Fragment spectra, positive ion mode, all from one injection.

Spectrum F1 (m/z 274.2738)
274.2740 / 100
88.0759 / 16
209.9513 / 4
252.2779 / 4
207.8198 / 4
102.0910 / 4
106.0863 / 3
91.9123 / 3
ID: The ion is C16H36NO2+. Confidence 1.00. Elutes at 7.0 min.
Ranked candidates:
Palmitic acid, CCCCCCCCCCCCCCCC(=O)O as [M+NH4]+: 0.30
Lauryldiethanolamine, CCCCCCCCCCCCN(CCO)CCO as [M+H]+: 0.30
other: 0.40
Peaks:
88.0759 C4H10NO+ loss of C12H26O
102.0910 C5H12NO+ loss of C11H24O
106.0863 C4H12NO2+ loss of C12H24
274.2740 C16H36NO2+ precursor

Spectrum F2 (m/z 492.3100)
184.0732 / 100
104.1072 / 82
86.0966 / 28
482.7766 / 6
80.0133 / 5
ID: Fragments are those of a lysophosphatidylcholine. Mass fits LPC 16:2, C24H46NO7P, as [M+H]+. Elutes at 5.5 min.
Peaks:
80.0133 C4H2NO+
86.0966 C5H12N+
104.1072 C5H14NO+
184.0732 C5H15NO4P+

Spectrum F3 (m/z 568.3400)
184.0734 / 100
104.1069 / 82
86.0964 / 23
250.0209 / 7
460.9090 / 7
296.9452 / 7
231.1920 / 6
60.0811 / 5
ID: Fragments are those of a lysophosphatidylcholine. Mass fits LPC 22:6, C30H50NO7P, as [M+H]+. Elutes at 6.0 min.
Peaks:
60.0811 C3H10N+
86.0964 C5H12N+
104.1069 C5H14NO+
184.0734 C5H15NO4P+

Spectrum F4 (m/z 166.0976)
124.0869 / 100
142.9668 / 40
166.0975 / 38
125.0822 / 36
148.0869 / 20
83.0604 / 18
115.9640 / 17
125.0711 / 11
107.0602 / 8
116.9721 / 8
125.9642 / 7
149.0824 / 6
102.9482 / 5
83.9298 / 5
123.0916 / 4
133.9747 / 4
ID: C8H12N3O+; most likely C8H11N3O as [M+H]+. No structure assigned. Confidence 0.96. Elutes at 11.8 min.
Peaks:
83.0604 C4H7N2+ loss of C4H5NO
107.0602 C6H7N2+ loss of C2H5NO
123.0916 C7H11N2+ loss of HNCO
124.0869 C6H10N3+ loss of C2H2O
125.0711 C6H9N2O+ loss of C2H3N
148.0869 C8H10N3+ loss of H2O
166.0975 C8H12N3O+ precursor

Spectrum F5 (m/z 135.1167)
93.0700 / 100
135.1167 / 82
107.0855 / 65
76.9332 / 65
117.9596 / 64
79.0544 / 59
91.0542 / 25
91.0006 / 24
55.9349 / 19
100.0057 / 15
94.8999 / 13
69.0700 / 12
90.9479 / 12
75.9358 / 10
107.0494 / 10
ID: The ion is C10H15+. Possibly formed in the source. Confidence 1.00. Elutes at 6.0 min.
Peaks:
69.0700 C5H9+ loss of C5H6
79.0544 C6H7+ loss of C4H8
91.0542 C7H7+ loss of C3H8
93.0700 C7H9+ loss of C3H6
107.0855 C8H11+ loss of C2H4
135.1167 C10H15+ precursor

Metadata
Source: Mus musculus
Instrument: Q Exactive
Sample metadata: sex: female; extract: methanol-water (1:1); method: C18 reverse phase, positive ESI, Q Exactive
Dataset: ABX 3D Mouse Plates 17-21
